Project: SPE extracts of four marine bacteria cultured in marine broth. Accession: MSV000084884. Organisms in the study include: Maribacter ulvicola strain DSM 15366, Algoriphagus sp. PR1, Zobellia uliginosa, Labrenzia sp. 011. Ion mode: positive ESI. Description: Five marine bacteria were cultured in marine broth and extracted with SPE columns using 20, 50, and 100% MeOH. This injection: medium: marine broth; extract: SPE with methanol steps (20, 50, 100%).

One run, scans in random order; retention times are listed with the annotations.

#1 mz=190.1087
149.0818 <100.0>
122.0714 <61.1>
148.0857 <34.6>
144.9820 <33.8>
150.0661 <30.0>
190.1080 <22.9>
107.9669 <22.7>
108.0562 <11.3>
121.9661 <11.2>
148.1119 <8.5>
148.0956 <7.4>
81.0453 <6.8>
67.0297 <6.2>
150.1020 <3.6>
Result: Composition C9H12N5+; not identified further. Retention time: 25.0 min.
Peak assignments: 67.0297 C3H3N2+ (loss of C6H9N3) | 81.0453 C4H5N2+ (loss of C5H7N3) | 108.0562 C5H6N3+ (loss of C4H6N2) | 122.0714 C6H8N3+ (loss of C3H4N2) | 149.0818 C7H9N4+ (loss of C2H3N) | 190.1080 C9H12N5+ precursor

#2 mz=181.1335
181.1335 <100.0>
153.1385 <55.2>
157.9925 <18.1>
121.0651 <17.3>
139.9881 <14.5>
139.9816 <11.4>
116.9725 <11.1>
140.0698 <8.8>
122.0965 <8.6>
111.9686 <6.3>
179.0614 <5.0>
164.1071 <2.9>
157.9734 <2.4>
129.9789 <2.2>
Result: Composition C10H17N2O+; not identified further. Retention time: 27.0 min.
Peak assignments: 121.0651 C8H9O+ (loss of C2H8N2) | 122.0965 C8H12N+ (loss of C2H5NO) | 153.1385 C9H17N2+ (loss of CO) | 164.1071 C10H14NO+ (loss of NH3) | 181.1335 C10H17N2O+ precursor

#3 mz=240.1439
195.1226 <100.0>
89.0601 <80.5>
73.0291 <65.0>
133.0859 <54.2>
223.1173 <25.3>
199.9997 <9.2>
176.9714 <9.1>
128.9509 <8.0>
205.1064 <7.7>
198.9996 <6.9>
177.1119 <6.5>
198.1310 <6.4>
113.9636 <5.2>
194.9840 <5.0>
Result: Composition C9H22NO6+; not identified further. Class: Carboxylic acids and derivatives. Retention time: 26.7 min.
Peak assignments: 73.0291 C3H5O2+ (loss of C6H17NO4) | 89.0601 C4H9O2+ (loss of C5H13NO4) | 133.0859 C6H13O3+ (loss of C3H9NO3) | 177.1119 C8H17O4+ (loss of CH5NO2) | 195.1226 C8H19O5+ (loss of CH3NO) | 205.1064 C9H17O5+ (loss of H2O + NH3) | 223.1173 C9H19O6+ (loss of NH3)

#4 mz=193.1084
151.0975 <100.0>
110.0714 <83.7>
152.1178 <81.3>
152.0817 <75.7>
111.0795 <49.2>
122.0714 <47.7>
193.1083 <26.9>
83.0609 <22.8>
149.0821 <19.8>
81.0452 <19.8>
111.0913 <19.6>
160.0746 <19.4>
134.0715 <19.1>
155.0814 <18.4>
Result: Composition C9H13N4O+; not identified further. Another ion of the same compound would help confirm this. Retention time: 25.0 min.
Peak assignments: 81.0452 C4H5N2+ (loss of C5H8N2O) | 83.0609 C4H7N2+ (loss of C5H6N2O) | 110.0714 C5H8N3+ (loss of C4H5NO) | 111.0913 C6H11N2+ (loss of C3H2N2O) | 122.0714 C6H8N3+ (loss of C3H5NO) | 134.0715 C7H8N3+ (loss of C2H5NO) | 149.0821 C7H9N4+ (loss of C2H4O) | 151.0975 C7H11N4+ (loss of C2H2O) | 152.0817 C7H10N3O+ (loss of C2H3N) | 160.0746 C8H8N4+• | 193.1083 C9H13N4O+ precursor

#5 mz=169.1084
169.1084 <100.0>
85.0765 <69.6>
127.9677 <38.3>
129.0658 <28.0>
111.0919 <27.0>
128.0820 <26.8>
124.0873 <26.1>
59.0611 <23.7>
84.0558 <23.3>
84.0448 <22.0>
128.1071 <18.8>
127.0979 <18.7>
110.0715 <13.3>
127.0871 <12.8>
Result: Composition C7H13N4O+; not identified further. Retention time: 25.4 min.
Peak assignments: 59.0611 C2H7N2+ (loss of C5H6N2O) | 84.0448 C4H6NO+ (loss of C3H7N3) | 84.0558 C3H6N3+ (loss of C4H7NO) | 85.0765 C4H9N2+ (loss of C3H4N2O) | 110.0715 C5H8N3+ (loss of C2H5NO) | 111.0919 C6H11N2+ (loss of CH2N2O) | 124.0873 C6H10N3+ (loss of CH3NO) | 127.0871 C6H11N2O+ (loss of CH2N2) | 127.0979 C5H11N4+ (loss of C2H2O) | 128.0820 C5H10N3O+ (loss of C2H3N) | 169.1084 C7H13N4O+ precursor

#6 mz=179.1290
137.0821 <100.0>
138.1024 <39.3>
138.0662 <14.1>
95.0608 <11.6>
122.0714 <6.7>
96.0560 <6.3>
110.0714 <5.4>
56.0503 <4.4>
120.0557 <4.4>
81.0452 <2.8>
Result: Composition C9H15N4+; not identified further. Retention time: 25.0 min.
Peak assignments: 56.0503 C3H6N+ (loss of C6H9N3) | 95.0608 C5H7N2+ (loss of C4H8N2) | 96.0560 C4H6N3+ (loss of C5H9N) | 110.0714 C5H8N3+ (loss of C4H7N) | 120.0557 C6H6N3+ (loss of C3H9N) | 122.0714 C6H8N3+ (loss of C3H7N) | 137.0821 C6H9N4+ (loss of C3H6) | 138.1024 C7H12N3+ (loss of C2H3N)
